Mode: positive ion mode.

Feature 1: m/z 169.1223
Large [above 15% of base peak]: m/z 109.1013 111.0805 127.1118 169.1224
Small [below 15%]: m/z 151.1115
The ion is C10H17O2+. Confidence 1.00. RT = 5.1 min.
Peak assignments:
- 169.1224 precursor
- 127.1118 C8H15O+ (loss of C2H2O)
- 111.0805 C7H11O+ (loss of C3H6O)
- 109.1013 C8H13+ (loss of C2H4O2)

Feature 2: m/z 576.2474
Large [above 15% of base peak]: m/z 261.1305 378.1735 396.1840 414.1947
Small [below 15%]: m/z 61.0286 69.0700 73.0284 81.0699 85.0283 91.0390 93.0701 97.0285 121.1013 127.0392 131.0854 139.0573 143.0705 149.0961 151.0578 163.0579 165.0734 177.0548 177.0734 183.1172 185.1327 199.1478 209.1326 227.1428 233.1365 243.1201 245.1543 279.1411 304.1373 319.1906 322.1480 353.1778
The ion is C26H42NO11S+. Confidence 0.93. RT = 5.2 min.
Peak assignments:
- 414.1947 C20H32NO6S+
- 396.1840 C20H30NO5S+
- 378.1735 C20H28NO4S+
- 353.1778 C19H29O4S+
- 322.1480 C17H24NO3S+
- 319.1906 C19H27O4+
- 304.1373 C17H22NO2S+
- 279.1411 C16H23O2S+
- 261.1305 C16H21OS+
- 243.1201 C16H19S+
- 233.1365 C15H21S+
- 227.1428 C16H19O+
- 199.1478 C15H19+
- 185.1327 C14H17+
- 177.0734 C11H13S+
- 177.0548 C10H9O3+
- 165.0734 C10H13S+
- 163.0579 C10H11S+
- 151.0578 C9H11S+
- 149.0961 C10H13O+
- 143.0705 C7H11O3+
- 139.0573 C8H11S+
- 97.0285 C5H5O2+
- 93.0701 C7H9+
- 91.0390 C3H7O3+
- 85.0283 C4H5O2+
- 69.0700 C5H9+
- 61.0286 C2H5O2+

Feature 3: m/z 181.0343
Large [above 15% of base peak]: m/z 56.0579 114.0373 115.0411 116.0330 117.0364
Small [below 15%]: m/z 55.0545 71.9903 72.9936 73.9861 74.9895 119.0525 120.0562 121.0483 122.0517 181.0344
Not annotated. RT = 5.2 min

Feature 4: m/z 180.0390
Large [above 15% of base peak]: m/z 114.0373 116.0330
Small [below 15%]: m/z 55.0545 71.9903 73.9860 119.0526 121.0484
Unknown. RT = 5.2 min

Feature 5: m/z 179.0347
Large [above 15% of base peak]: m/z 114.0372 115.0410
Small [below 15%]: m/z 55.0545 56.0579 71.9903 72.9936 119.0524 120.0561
No confident match or formula. RT = 5.2 min

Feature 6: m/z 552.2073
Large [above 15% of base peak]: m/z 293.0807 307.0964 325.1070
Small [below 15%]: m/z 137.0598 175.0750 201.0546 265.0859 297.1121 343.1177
Ion C26H34NO12+, likely [M+NH4]+ of C26H30O12; structure open. Confidence 0.99. RT = 5.3 min.
Candidates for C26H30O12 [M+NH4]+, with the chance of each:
- 6% COc1cc(C2Oc3c(OC)cc(C=CC(=O)OC4OC(CO)C(O)C(O)C4O)cc3C2CO)ccc1O (in silico)
- 4% Aegineoside, COc1cc(C2Oc3c(OC)cc(C=CC(=O)O)cc3C2CO)ccc1OC1OC(CO)C(O)C(O)C1O
- 90% other
Peak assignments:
- 343.1177 C19H19O6+
- 325.1070 C19H17O5+
- 297.1121 C18H17O4+
- 293.0807 C18H13O4+
- 265.0859 C17H13O3+
- 201.0546 C12H9O3+

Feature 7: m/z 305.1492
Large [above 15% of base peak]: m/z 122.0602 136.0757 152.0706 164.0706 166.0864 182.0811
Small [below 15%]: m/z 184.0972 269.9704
The ion is C16H21N2O4+. Likely class: Pyridines and derivatives. Confidence 1.00. RT = 5.3 min.
Peak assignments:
- 184.0972 C9H14NO3+
- 182.0811 C9H12NO3+
- 166.0864 C9H12NO2+
- 164.0706 C9H10NO2+
- 152.0706 C8H10NO2+
- 136.0757 C8H10NO+
- 122.0602 C7H8NO+

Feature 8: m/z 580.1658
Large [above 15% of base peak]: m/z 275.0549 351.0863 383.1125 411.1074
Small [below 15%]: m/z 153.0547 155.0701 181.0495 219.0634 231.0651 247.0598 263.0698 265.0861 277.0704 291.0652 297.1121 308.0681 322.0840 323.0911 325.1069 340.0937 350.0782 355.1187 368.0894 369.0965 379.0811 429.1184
The ion is C26H30NO14+. Confidence 0.95. RT = 5.3 min.
Peak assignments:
- 429.1184 C22H21O9+
- 411.1074 C22H19O8+
- 383.1125 C21H19O7+
- 351.0863 C20H15O6+
- 325.1069 C19H17O5+
- 323.0911 C19H15O5+
- 277.0704 C14H13O6+
- 275.0549 C14H11O6+
- 247.0598 C13H11O5+
- 231.0651 C13H11O4+
- 181.0495 C9H9O4+

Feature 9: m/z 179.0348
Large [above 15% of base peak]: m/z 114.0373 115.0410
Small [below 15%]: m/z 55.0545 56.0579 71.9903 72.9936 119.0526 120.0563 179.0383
Unassigned. RT = 5.3 min

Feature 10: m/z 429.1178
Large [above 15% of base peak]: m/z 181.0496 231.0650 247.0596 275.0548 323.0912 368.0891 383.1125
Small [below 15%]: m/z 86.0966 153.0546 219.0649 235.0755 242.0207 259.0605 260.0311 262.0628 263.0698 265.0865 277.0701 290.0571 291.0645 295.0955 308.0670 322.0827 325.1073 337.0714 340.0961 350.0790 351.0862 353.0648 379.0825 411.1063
The ion is C22H21O9+. Confidence 1.00. RT = 5.3 min.
Candidates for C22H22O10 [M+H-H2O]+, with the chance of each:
- 16% COc1cc(C2c3c(cc(OC)c(O)c3OC)C=C(C(=O)O)C2C(=O)O)cc(OC)c1O
- 84% other
Peak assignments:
- 411.1063 C22H19O8+ (loss of H2O)
- 383.1125 C21H19O7+ (loss of CH2O2)
- 368.0891 C20H16O7+•
- 353.0648 C19H13O7+ (loss of C3H8O2)
- 351.0862 C20H15O6+ (loss of C2H6O3)
- 323.0912 C19H15O5+
- 291.0645 C18H11O4+
- 277.0701 C14H13O6+
- 275.0548 C14H11O6+
- 263.0698 C17H11O3+
- 247.0596 C13H11O5+
- 235.0755 C16H11O2+
- 231.0650 C13H11O4+
- 181.0496 C9H9O4+
- 153.0546 C8H9O3+

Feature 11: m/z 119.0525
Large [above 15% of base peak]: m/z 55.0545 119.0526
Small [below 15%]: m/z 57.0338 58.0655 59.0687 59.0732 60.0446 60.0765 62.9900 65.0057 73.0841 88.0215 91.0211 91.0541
The ion is C5H11OS+. May be an in-source fragment. Confidence 0.92. RT = 5.3 min.
Peak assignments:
- 119.0526 precursor
- 91.0211 C3H7OS+ (loss of C2H4)
- 65.0057 CH5OS+ (loss of C4H6)
- 55.0545 C4H7+ (loss of CH4OS)

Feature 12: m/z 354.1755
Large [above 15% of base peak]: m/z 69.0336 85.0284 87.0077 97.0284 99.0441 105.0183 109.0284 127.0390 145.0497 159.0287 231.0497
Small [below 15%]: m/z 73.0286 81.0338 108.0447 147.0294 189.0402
Ion C14H28NO9+, likely [M+NH4]+ of C14H24O9; structure open. Likely class: Fatty Acyls. Confidence 1.00. RT = 5.3 min.
Candidates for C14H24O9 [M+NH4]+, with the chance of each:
- 7% CC(C)CCOC1OC(COC(=O)CC(=O)O)C(O)C(O)C1O (in silico)
- 5% CCCCCOC1OC(COC(=O)CC(=O)O)C(O)C(O)C1O (in silico)
- 88% other
Peak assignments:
- 189.0402 C7H9O6+
- 159.0287 C6H7O5+
- 145.0497 C6H9O4+
- 127.0390 C6H7O3+
- 109.0284 C6H5O2+
- 105.0183 C3H5O4+
- 99.0441 C5H7O2+
- 97.0284 C5H5O2+
- 87.0077 C3H3O3+
- 85.0284 C4H5O2+
- 81.0338 C5H5O+
- 73.0286 C3H5O2+
- 69.0336 C4H5O+

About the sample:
Organism or sample type: Arabidopsis thaliana
Mass spectrometer: Q Exactive
Study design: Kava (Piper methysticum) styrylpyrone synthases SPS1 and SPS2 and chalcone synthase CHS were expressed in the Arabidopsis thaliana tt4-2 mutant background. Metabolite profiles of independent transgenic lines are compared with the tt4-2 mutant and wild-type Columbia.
Sample: genotype: tt4-2 mutant expressing kava SPS1
Dataset: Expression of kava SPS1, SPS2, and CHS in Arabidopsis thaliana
